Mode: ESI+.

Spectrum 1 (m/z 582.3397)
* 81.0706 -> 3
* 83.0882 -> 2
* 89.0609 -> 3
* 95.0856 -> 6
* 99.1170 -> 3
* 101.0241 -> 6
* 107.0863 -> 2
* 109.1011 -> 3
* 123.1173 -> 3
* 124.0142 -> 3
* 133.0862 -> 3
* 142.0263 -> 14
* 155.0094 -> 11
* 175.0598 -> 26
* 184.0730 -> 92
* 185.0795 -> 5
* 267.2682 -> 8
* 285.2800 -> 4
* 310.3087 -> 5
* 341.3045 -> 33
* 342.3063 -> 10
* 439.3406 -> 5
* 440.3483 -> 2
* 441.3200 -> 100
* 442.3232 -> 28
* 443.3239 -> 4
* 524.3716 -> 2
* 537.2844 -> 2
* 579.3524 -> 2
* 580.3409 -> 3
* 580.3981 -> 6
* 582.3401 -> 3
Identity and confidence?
Composition C27H53NO10P+; not identified further. Likely class: Glycerophospholipids. Estimated probability 0.97. tR 7.1 min.
Fragment ions: 95.0856: C7H11+ | 101.0241: C4H5O3+ | 142.0263: C2H9NO4P+ | 155.0094: C3H8O5P+ | 175.0598: C7H11O5+ | 185.0795: C9H13O4+ | 267.2682: C18H35O+ | 310.3087: C20H40NO+ | 341.3045: C21H41O3+ | 439.3406: C26H47O5+ | 441.3200: C25H45O6+ | 582.3401: C27H53NO10P+ (precursor)

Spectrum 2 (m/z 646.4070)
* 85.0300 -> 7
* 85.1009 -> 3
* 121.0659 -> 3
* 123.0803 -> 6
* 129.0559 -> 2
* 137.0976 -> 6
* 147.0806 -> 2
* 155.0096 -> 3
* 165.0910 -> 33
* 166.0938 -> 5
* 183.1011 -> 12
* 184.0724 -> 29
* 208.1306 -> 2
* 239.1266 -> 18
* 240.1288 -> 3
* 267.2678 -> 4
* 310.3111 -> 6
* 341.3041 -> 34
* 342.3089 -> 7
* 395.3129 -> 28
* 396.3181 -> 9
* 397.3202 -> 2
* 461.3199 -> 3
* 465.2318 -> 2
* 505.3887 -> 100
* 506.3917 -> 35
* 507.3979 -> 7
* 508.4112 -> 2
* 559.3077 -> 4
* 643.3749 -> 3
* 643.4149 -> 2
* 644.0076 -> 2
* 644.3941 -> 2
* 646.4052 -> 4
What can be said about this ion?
Composition C33H61NO9P+; not identified further. Likely class: Glycerophospholipids. Estimated probability 0.93. tR 7.8 min.
Fragment ions: 123.0803: C8H11O+ | 165.0910: C10H13O2+ | 183.1011: C10H15O3+ | 239.1266: C13H19O4+ | 341.3041: C21H41O3+ | 505.3887: C31H53O5+ | 646.4052: C33H61NO9P+ (precursor)

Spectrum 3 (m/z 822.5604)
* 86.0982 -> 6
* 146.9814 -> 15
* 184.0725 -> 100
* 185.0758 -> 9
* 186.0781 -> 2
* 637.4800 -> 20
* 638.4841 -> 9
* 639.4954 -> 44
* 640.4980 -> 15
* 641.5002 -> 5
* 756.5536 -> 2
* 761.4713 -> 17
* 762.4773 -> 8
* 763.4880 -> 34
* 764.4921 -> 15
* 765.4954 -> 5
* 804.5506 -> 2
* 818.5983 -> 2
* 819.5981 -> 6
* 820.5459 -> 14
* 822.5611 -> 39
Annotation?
Composition C44H82NNaO9P+; not identified further. Another ion of the same compound would help confirm this. Estimated probability 0.91. tR 9.0 min.
Fragment ions: 146.9814: C2H5NaO4P+ | 763.4880: C41H73NaO9P+ loss of C3H9N | 822.5611: C44H82NNaO9P+ (precursor)

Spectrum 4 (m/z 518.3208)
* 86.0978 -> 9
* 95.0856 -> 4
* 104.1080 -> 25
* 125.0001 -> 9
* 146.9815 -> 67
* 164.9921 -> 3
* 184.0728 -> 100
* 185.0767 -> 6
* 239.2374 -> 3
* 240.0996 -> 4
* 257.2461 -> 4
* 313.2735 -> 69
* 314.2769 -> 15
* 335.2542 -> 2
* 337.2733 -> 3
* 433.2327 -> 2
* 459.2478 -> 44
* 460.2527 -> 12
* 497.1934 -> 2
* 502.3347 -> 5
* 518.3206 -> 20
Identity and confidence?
Composition C24H50NNaO7P+; not identified further. Estimated probability 1.00. tR 6.3 min.
Fragment ions: 146.9815: C2H5NaO4P+ | 313.2735: C19H37O3+ | 459.2478: C21H41NaO7P+ loss of C3H9N | 518.3206: C24H50NNaO7P+ (precursor)

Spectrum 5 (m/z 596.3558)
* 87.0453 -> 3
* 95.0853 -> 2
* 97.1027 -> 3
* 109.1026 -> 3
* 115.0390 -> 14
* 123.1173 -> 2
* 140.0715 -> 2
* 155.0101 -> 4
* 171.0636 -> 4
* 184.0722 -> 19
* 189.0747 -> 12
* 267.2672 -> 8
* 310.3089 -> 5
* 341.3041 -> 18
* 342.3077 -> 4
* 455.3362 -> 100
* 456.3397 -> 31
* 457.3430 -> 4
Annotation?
Composition C28H55NO10P+; not identified further. Estimated probability 0.98. tR 7.2 min.
Fragment ions: 115.0390: C5H7O3+ | 189.0747: C8H13O5+ | 267.2672: C18H35O+ | 310.3089: C20H40NO+ | 341.3041: C21H41O3+ | 455.3362: C26H47O6+

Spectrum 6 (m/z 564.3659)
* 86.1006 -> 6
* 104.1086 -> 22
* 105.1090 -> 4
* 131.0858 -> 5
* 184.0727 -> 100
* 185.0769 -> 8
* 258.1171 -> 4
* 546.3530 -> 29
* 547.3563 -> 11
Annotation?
[M+H]+ of PC 20:1, C28H54NO8P. Estimated probability 0.93. tR 5.7 min.
Fragment ions: 131.0858: C10H11+ | 546.3530: C28H53NO7P+ loss of H2O

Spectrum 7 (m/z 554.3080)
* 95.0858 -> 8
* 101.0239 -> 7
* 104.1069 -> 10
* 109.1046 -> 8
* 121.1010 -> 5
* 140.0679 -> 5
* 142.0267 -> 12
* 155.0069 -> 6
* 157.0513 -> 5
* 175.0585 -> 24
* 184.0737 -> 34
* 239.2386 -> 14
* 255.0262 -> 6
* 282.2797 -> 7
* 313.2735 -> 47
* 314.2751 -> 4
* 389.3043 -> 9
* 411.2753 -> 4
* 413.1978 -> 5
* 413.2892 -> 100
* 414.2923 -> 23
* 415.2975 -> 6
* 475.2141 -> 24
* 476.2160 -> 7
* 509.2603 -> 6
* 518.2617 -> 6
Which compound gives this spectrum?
Composition C25H49NO10P+; not identified further. Likely class: Glycerophospholipids. Estimated probability 0.97. tR 6.5 min.
Fragment ions: 95.0858: C7H11+ | 101.0239: C4H5O3+ | 104.1069: C5H14NO+ | 121.1010: C9H13+ | 142.0267: C2H9NO4P+ | 255.0262: C7H12O8P+ | 282.2797: C18H36NO+ | 313.2735: C19H37O3+ | 413.2892: C23H41O6+

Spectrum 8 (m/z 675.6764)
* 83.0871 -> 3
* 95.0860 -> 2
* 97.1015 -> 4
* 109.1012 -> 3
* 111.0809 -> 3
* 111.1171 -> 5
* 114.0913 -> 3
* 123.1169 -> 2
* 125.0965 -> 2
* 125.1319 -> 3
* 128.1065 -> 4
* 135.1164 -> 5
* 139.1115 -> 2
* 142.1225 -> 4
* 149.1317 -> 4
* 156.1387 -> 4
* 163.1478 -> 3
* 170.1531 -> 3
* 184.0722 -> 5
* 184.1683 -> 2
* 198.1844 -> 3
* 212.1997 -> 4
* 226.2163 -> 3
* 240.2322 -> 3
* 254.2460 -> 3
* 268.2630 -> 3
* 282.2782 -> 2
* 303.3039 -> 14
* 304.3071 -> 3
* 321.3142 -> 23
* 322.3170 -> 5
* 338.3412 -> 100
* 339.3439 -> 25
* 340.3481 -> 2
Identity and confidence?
Composition C44H87N2O2+; not identified further. Likely class: Fatty Acyls. Estimated probability 0.99. tR 9.1 min.
Fragment ions: 97.1015: C7H13+ | 111.1171: C8H15+ | 128.1065: C7H14NO+ | 135.1164: C10H15+ | 303.3039: C22H39+ | 321.3142: C22H41O+ | 338.3412: C22H44NO+

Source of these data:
Sample origin: Mus musculus
Mass spectrometer: impact
Preparation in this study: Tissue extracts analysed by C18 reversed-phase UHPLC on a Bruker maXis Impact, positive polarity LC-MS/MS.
Method: C18 RP-UHPLC positive maXis Impact
Treatment: Candida colonization
Material: uterus
